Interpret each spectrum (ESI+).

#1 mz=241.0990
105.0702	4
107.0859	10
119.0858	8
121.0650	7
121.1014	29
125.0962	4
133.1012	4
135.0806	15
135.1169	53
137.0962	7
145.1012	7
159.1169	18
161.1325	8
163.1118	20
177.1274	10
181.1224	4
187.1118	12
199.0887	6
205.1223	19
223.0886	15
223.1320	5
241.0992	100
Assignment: The ion is C13H18ClO2+. RT = 487 s.
Annotated peaks: 241.0992 precursor | 223.0886 C13H16ClO+ | 205.1223 C13H17O2+ | 199.0887 C11H16ClO+ | 187.1118 C13H15O+ | 181.1224 C11H17O2+ | 177.1274 C12H17O+ | 163.1118 C11H15O+ | 161.1325 C12H17+ | 137.0962 C9H13O+ | 135.1169 C10H15+ | 135.0806 C9H11O+ | 125.0962 C8H13O+ | 121.0650 C8H9O+ | 119.0858 C9H11+ | 107.0859 C8H11+ | 105.0702 C8H9+

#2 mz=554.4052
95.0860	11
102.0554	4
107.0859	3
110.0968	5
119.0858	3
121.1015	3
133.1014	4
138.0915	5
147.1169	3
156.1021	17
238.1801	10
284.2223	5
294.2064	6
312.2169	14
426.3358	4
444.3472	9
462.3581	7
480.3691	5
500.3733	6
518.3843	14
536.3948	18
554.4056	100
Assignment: C31H56NO7+; most likely C31H55NO7 as [M+H]+. No structure assigned. RT = 490 s.
Annotated peaks: 554.4056 precursor | 536.3948 C31H54NO6+ | 518.3843 C31H52NO5+ | 500.3733 C31H50NO4+ | 480.3691 C28H50NO5+ | 462.3581 C28H48NO4+ | 444.3472 C28H46NO3+ | 312.2169 C17H30NO4+ | 294.2064 C17H28NO3+ | 284.2223 C16H30NO3+ | 238.1801 C14H24NO2+ | 156.1021 C8H14NO2+ | 147.1169 C11H15+ | 138.0915 C8H12NO+ | 119.0858 C9H11+ | 110.0968 C7H12N+ | 107.0859 C8H11+ | 102.0554 C4H8NO2+ | 95.0860 C7H11+

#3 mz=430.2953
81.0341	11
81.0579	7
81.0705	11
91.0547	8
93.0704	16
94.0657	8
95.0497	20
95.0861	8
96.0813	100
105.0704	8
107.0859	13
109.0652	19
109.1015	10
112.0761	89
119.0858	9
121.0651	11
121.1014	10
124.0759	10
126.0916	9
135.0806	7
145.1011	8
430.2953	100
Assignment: The ion is C26H40NO4+. RT = 491 s.
Annotated peaks: 430.2953 precursor | 135.0806 C9H11O+ | 126.0916 C7H12NO+ | 124.0759 C7H10NO+ | 121.0651 C8H9O+ | 119.0858 C9H11+ | 112.0761 C6H10NO+ | 109.1015 C8H13+ | 109.0652 C7H9O+ | 107.0859 C8H11+ | 105.0704 C8H9+ | 96.0813 C6H10N+ | 95.0861 C7H11+ | 95.0497 C6H7O+ | 94.0657 C6H8N+ | 93.0704 C7H9+ | 91.0547 C7H7+ | 81.0705 C6H9+ | 81.0341 C5H5O+

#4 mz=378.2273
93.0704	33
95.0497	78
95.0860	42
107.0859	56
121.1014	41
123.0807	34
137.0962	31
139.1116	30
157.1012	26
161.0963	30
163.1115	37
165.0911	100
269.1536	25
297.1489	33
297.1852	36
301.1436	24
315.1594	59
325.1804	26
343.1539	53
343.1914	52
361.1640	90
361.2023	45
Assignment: C21H32NO5+; most likely C21H28O5 as [M+NH4]+. No structure assigned. RT = 494 s.
Annotated peaks: 361.2023 C21H29O5+ | 343.1914 C21H27O4+ | 325.1804 C21H25O3+ | 315.1594 C19H23O4+ | 301.1436 C18H21O4+ | 297.1852 C20H25O2+ | 297.1489 C19H21O3+ | 269.1536 C18H21O2+ | 165.0911 C10H13O2+ | 163.1115 C11H15O+ | 139.1116 C9H15O+ | 137.0962 C9H13O+ | 123.0807 C8H11O+ | 107.0859 C8H11+ | 95.0860 C7H11+ | 95.0497 C6H7O+ | 93.0704 C7H9+

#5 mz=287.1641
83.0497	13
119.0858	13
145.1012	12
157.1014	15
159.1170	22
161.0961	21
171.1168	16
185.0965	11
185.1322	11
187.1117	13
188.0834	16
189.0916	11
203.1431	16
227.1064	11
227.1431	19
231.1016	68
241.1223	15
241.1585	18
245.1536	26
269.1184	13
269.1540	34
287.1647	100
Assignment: The ion is C18H23O3+. RT = 495 s.
Annotated peaks: 287.1647 precursor | 269.1540 C18H21O2+ | 245.1536 C16H21O2+ | 241.1585 C17H21O+ | 241.1223 C16H17O2+ | 231.1016 C14H15O3+ | 227.1431 C16H19O+ | 227.1064 C15H15O2+ | 203.1431 C14H19O+ | 189.0916 C12H13O2+ | 188.0834 C12H12O2+• | 187.1117 C13H15O+ | 185.1322 C14H17+ | 185.0965 C13H13O+ | 171.1168 C13H15+ | 119.0858 C9H11+ | 83.0497 C5H7O+

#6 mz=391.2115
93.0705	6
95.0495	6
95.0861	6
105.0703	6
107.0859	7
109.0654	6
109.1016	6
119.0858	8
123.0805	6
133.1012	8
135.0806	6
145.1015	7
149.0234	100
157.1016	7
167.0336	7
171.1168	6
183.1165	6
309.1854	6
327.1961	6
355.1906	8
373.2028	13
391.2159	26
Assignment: The ion is C22H31O6+. RT = 497 s.
Annotated peaks: 391.2159 precursor | 373.2028 C22H29O5+ | 355.1906 C22H27O4+ | 327.1961 C21H27O3+ | 309.1854 C21H25O2+ | 183.1165 C14H15+ | 171.1168 C13H15+ | 167.0336 C8H7O4+ | 149.0234 C8H5O3+ | 135.0806 C9H11O+ | 123.0805 C8H11O+ | 119.0858 C9H11+ | 109.1016 C8H13+ | 109.0654 C7H9O+ | 107.0859 C8H11+ | 105.0703 C8H9+ | 95.0861 C7H11+ | 95.0495 C6H7O+ | 93.0705 C7H9+

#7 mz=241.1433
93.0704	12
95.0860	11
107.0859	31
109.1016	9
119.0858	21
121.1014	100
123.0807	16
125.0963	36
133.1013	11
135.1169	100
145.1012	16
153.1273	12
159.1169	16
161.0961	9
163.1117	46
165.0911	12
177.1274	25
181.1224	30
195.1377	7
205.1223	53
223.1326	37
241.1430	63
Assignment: C13H21O4+; most likely C13H20O4 as [M+H]+. No structure assigned. RT = 497 s.
Annotated peaks: 241.1430 precursor | 223.1326 C13H19O3+ | 205.1223 C13H17O2+ | 195.1377 C12H19O2+ | 181.1224 C11H17O2+ | 177.1274 C12H17O+ | 165.0911 C10H13O2+ | 163.1117 C11H15O+ | 153.1273 C10H17O+ | 135.1169 C10H15+ | 125.0963 C8H13O+ | 123.0807 C8H11O+ | 119.0858 C9H11+ | 109.1016 C8H13+ | 107.0859 C8H11+ | 95.0860 C7H11+ | 93.0704 C7H9+

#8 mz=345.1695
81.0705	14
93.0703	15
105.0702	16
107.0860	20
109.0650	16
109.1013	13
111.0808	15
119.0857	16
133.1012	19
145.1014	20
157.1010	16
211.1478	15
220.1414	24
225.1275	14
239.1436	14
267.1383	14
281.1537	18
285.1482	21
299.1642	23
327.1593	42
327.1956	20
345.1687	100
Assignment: The ion is C20H25O5+. RT = 498 s.
Annotated peaks: 345.1687 precursor | 327.1593 C20H23O4+ | 299.1642 C19H23O3+ | 285.1482 C18H21O3+ | 281.1537 C19H21O2+ | 267.1383 C18H19O2+ | 239.1436 C17H19O+ | 225.1275 C16H17O+ | 211.1478 C16H19+ | 119.0857 C9H11+ | 111.0808 C7H11O+ | 109.1013 C8H13+ | 109.0650 C7H9O+ | 107.0860 C8H11+ | 105.0702 C8H9+ | 93.0703 C7H9+ | 81.0705 C6H9+

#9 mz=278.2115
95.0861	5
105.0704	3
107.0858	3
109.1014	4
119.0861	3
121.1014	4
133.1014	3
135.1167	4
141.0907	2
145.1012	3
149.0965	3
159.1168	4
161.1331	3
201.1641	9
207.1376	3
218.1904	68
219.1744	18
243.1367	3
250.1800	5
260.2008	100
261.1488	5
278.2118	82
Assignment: The ion is C17H28NO2+. RT = 500 s.
Annotated peaks: 278.2118 precursor | 260.2008 C17H26NO+ | 250.1800 C15H24NO2+ | 219.1744 C15H23O+ | 218.1904 C15H24N+ | 201.1641 C15H21+ | 95.0861 C7H11+

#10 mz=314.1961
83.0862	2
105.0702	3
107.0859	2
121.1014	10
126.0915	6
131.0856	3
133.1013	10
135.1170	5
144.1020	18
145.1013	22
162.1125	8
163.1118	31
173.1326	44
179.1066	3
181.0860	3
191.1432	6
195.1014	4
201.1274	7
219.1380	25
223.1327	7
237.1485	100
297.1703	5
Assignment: The ion is C16H28NO5+. RT = 501 s.
Annotated peaks: 297.1703 C16H25O5+ | 237.1485 C14H21O3+ | 223.1327 C13H19O3+ | 219.1380 C14H19O2+ | 201.1274 C14H17O+ | 191.1432 C13H19O+ | 173.1326 C13H17+ | 163.1118 C11H15O+ | 162.1125 C7H16NO3+ | 135.1170 C10H15+

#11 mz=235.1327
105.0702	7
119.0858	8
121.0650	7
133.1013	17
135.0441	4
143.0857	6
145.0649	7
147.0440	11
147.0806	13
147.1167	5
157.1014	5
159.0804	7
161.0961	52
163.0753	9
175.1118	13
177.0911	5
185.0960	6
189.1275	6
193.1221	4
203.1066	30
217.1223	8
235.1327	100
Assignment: The ion is C14H19O3+. RT = 502 s.
Annotated peaks: 235.1327 precursor | 217.1223 C14H17O2+ | 203.1066 C13H15O2+ | 193.1221 C12H17O2+ | 189.1275 C13H17O+ | 185.0960 C13H13O+ | 177.0911 C11H13O2+ | 175.1118 C12H15O+ | 163.0753 C10H11O2+ | 159.0804 C11H11O+ | 147.1167 C11H15+ | 147.0806 C10H11O+ | 147.0440 C9H7O2+ | 145.0649 C10H9O+ | 143.0857 C11H11+ | 135.0441 C8H7O2+ | 121.0650 C8H9O+ | 119.0858 C9H11+ | 105.0702 C8H9+

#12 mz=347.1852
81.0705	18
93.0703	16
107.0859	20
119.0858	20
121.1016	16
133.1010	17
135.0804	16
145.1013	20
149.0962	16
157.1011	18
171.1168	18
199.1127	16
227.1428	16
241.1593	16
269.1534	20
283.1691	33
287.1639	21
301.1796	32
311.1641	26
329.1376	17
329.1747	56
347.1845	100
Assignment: The ion is C20H27O5+. RT = 502 s.
Annotated peaks: 347.1845 precursor | 329.1747 C20H25O4+ | 311.1641 C20H23O3+ | 301.1796 C19H25O3+ | 287.1639 C18H23O3+ | 283.1691 C19H23O2+ | 269.1534 C18H21O2+ | 241.1593 C17H21O+ | 227.1428 C16H19O+ | 199.1127 C14H15O+ | 171.1168 C13H15+ | 149.0962 C10H13O+ | 135.0804 C9H11O+ | 119.0858 C9H11+ | 107.0859 C8H11+ | 93.0703 C7H9+ | 81.0705 C6H9+

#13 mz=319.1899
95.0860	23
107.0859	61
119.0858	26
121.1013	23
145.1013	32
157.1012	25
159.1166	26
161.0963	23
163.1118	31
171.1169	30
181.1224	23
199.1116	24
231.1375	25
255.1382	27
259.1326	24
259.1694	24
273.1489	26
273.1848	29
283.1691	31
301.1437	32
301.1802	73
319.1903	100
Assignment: The ion is C19H27O4+. RT = 503 s.
Annotated peaks: 319.1903 precursor | 301.1802 C19H25O3+ | 283.1691 C19H23O2+ | 273.1848 C18H25O2+ | 273.1489 C17H21O3+ | 259.1694 C17H23O2+ | 259.1326 C16H19O3+ | 255.1382 C17H19O2+ | 199.1116 C14H15O+ | 181.1224 C11H17O2+ | 171.1169 C13H15+ | 163.1118 C11H15O+ | 119.0858 C9H11+ | 107.0859 C8H11+ | 95.0860 C7H11+

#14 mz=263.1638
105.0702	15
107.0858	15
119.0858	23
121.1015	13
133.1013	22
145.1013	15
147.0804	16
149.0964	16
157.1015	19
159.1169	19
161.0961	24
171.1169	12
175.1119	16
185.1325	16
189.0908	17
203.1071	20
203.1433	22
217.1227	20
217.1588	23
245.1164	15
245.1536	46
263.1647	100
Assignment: The ion is C16H23O3+. RT = 504 s.
Annotated peaks: 263.1647 precursor | 245.1536 C16H21O2+ | 217.1588 C15H21O+ | 217.1227 C14H17O2+ | 203.1433 C14H19O+ | 203.1071 C13H15O2+ | 189.0908 C12H13O2+ | 185.1325 C14H17+ | 175.1119 C12H15O+ | 171.1169 C13H15+ | 149.0964 C10H13O+ | 147.0804 C10H11O+ | 119.0858 C9H11+ | 107.0858 C8H11+ | 105.0702 C8H9+

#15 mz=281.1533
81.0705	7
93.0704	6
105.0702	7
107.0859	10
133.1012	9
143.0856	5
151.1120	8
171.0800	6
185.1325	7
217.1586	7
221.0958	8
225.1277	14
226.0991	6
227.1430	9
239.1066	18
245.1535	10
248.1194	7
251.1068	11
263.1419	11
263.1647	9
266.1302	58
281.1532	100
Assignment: The ion is C19H21O2+. RT = 505 s.
Annotated peaks: 281.1532 precursor | 266.1302 C18H18O2+• | 251.1068 C17H15O2+ | 248.1194 C18H16O+• | 239.1066 C16H15O2+ | 227.1430 C16H19O+ | 226.0991 C15H14O2+• | 225.1277 C16H17O+ | 221.0958 C16H13O+ | 185.1325 C14H17+ | 171.0800 C12H11O+ | 151.1120 C10H15O+ | 143.0856 C11H11+ | 107.0859 C8H11+ | 105.0702 C8H9+ | 93.0704 C7H9+ | 81.0705 C6H9+

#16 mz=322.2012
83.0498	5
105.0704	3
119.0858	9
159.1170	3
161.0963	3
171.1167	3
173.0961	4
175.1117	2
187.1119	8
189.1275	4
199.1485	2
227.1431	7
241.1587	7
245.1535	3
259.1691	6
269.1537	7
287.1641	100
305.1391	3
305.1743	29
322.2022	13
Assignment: Level 3: related to the [M+NH4]+ ion of Psilostachyin B, C=C1C(=O)OC2C1CCC(C)=C1CCC(=O)OC12C, with +C3H6 (+42.0470 Da). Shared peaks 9, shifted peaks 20. So [M+NH4]+ of C18H24O4. The scaffold is a hypothesis. RT = 508 s.
Annotated peaks: 322.2022 precursor | 287.1641 C18H23O3+ | 269.1537 C18H21O2+ | 259.1691 C17H23O2+ | 245.1535 C16H21O2+ | 241.1587 C17H21O+ | 227.1431 C16H19O+ | 199.1485 C15H19+ | 189.1275 C13H17O+ | 187.1119 C13H15O+ | 175.1117 C12H15O+ | 171.1167 C13H15+ | 119.0858 C9H11+ | 105.0704 C8H9+

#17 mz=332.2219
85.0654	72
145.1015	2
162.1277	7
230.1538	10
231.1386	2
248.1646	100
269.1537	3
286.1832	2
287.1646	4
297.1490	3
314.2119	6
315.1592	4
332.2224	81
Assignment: The ion is C20H30NO3+. RT = 508 s.
Annotated peaks: 332.2224 precursor | 314.2119 C20H28NO2+ | 287.1646 C18H23O3+ | 248.1646 C15H22NO2+ | 230.1538 C15H20NO+ | 162.1277 C11H16N+ | 85.0654 C5H9O+

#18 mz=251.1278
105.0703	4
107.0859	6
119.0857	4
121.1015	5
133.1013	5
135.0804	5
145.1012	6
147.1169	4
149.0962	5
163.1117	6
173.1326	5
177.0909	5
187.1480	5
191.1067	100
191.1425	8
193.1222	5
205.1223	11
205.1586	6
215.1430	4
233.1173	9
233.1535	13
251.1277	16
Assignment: C14H19O4+; most likely C14H18O4 as [M+H]+. No structure assigned. RT = 510 s.
Annotated peaks: 251.1277 precursor | 233.1173 C14H17O3+ | 205.1223 C13H17O2+ | 193.1222 C12H17O2+ | 191.1067 C12H15O2+ | 177.0909 C11H13O2+ | 173.1326 C13H17+ | 163.1117 C11H15O+ | 149.0962 C10H13O+ | 135.0804 C9H11O+ | 119.0857 C9H11+ | 107.0859 C8H11+

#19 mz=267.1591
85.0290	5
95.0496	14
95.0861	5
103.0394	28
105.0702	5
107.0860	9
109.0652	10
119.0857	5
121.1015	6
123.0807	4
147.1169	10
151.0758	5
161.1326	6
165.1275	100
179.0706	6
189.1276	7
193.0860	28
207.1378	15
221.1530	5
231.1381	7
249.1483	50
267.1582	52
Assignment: The ion is C15H23O4+. RT = 511 s.
Annotated peaks: 267.1582 precursor | 249.1483 C15H21O3+ | 231.1381 C15H19O2+ | 207.1378 C13H19O2+ | 193.0860 C11H13O3+ | 189.1276 C13H17O+ | 179.0706 C10H11O3+ | 165.1275 C11H17O+ | 161.1326 C12H17+ | 151.0758 C9H11O2+ | 147.1169 C11H15+ | 123.0807 C8H11O+ | 119.0857 C9H11+ | 109.0652 C7H9O+ | 107.0860 C8H11+ | 105.0702 C8H9+ | 103.0394 C4H7O3+ | 95.0861 C7H11+ | 95.0496 C6H7O+ | 85.0290 C4H5O2+

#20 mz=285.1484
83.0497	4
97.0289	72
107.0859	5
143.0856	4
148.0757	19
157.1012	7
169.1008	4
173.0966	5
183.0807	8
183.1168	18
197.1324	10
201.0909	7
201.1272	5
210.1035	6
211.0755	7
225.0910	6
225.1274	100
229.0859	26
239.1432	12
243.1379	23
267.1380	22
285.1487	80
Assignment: The ion is C18H21O3+. RT = 512 s.
Annotated peaks: 285.1487 precursor | 267.1380 C18H19O2+ | 243.1379 C16H19O2+ | 239.1432 C17H19O+ | 229.0859 C14H13O3+ | 225.1274 C16H17O+ | 225.0910 C15H13O2+ | 211.0755 C14H11O2+ | 201.1272 C14H17O+ | 201.0909 C13H13O2+ | 197.1324 C15H17+ | 183.1168 C14H15+ | 183.0807 C13H11O+ | 173.0966 C12H13O+ | 169.1008 C13H13+ | 143.0856 C11H11+ | 107.0859 C8H11+ | 97.0289 C5H5O2+ | 83.0497 C5H7O+

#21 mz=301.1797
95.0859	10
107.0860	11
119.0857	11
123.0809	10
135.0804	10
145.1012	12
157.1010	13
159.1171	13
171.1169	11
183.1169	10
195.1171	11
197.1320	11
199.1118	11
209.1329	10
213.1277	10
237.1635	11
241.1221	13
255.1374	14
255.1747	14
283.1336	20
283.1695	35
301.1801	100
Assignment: The ion is C19H25O3+. RT = 513 s.
Possible structures for C19H24O3 [M+H]+ (probability): adrenosterone, CC12CC(=O)C3C(CCC4=CC(=O)CCC43C)C1CCC2=O (0.10) | something else (0.90)
Annotated peaks: 301.1801 precursor | 283.1695 C19H23O2+ | 255.1747 C18H23O+ | 241.1221 C16H17O2+ | 237.1635 C18H21+ | 213.1277 C15H17O+ | 209.1329 C16H17+ | 199.1118 C14H15O+ | 197.1320 C15H17+ | 195.1171 C15H15+ | 183.1169 C14H15+ | 171.1169 C13H15+ | 135.0804 C9H11O+ | 123.0809 C8H11O+ | 119.0857 C9H11+ | 107.0860 C8H11+ | 95.0859 C7H11+

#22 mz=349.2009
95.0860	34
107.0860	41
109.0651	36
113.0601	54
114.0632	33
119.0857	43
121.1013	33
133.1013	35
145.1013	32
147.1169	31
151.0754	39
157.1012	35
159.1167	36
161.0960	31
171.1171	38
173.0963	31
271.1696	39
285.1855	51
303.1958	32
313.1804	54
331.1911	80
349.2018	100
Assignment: C20H29O5+; most likely C20H28O5 as [M+H]+. No structure assigned. RT = 514 s.
Annotated peaks: 349.2018 precursor | 331.1911 C20H27O4+ | 313.1804 C20H25O3+ | 303.1958 C19H27O3+ | 285.1855 C19H25O2+ | 271.1696 C18H23O2+ | 173.0963 C12H13O+ | 171.1171 C13H15+ | 151.0754 C9H11O2+ | 147.1169 C11H15+ | 119.0857 C9H11+ | 113.0601 C6H9O2+ | 109.0651 C7H9O+ | 107.0860 C8H11+ | 95.0860 C7H11+

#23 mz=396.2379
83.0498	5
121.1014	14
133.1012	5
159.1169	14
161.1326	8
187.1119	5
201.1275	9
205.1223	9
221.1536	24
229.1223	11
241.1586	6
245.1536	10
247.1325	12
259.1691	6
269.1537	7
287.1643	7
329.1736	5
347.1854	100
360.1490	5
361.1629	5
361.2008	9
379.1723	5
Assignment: C21H34NO6+; most likely C21H30O6 as [M+NH4]+. No structure assigned. RT = 516 s.
Annotated peaks: 361.2008 C21H29O5+ | 347.1854 C20H27O5+ | 287.1643 C18H23O3+ | 269.1537 C18H21O2+ | 259.1691 C17H23O2+ | 247.1325 C15H19O3+ | 245.1536 C16H21O2+ | 221.1536 C14H21O2+ | 205.1223 C13H17O2+ | 201.1275 C14H17O+ | 187.1119 C13H15O+ | 161.1326 C12H17+ | 83.0498 C5H7O+

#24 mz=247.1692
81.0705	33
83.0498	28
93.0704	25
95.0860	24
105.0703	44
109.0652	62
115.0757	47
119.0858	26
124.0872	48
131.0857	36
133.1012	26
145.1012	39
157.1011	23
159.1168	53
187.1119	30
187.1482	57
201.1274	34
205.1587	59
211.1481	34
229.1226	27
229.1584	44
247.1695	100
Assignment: The ion is C16H23O2+. RT = 517 s.
Annotated peaks: 247.1695 precursor | 229.1584 C16H21O+ | 211.1481 C16H19+ | 205.1587 C14H21O+ | 201.1274 C14H17O+ | 187.1482 C14H19+ | 187.1119 C13H15O+ | 131.0857 C10H11+ | 119.0858 C9H11+ | 115.0757 C6H11O2+ | 109.0652 C7H9O+ | 105.0703 C8H9+ | 95.0860 C7H11+ | 93.0704 C7H9+ | 83.0498 C5H7O+ | 81.0705 C6H9+

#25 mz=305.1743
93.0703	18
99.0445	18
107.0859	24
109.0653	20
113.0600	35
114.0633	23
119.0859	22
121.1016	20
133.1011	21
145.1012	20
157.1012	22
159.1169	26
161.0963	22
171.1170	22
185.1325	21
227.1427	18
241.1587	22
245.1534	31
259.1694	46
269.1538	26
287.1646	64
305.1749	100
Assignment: The ion is C18H25O4+. RT = 518 s.
Annotated peaks: 305.1749 precursor | 287.1646 C18H23O3+ | 269.1538 C18H21O2+ | 259.1694 C17H23O2+ | 245.1534 C16H21O2+ | 241.1587 C17H21O+ | 227.1427 C16H19O+ | 185.1325 C14H17+ | 171.1170 C13H15+ | 119.0859 C9H11+ | 113.0600 C6H9O2+ | 109.0653 C7H9O+ | 107.0859 C8H11+ | 99.0445 C5H7O2+ | 93.0703 C7H9+

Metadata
Source given for the study: environmental samples
Instrument: Q Exactive
Preparation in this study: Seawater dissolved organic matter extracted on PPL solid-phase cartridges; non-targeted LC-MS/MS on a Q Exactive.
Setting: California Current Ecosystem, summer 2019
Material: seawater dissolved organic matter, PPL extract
Extract: PPL solid-phase extraction
Study: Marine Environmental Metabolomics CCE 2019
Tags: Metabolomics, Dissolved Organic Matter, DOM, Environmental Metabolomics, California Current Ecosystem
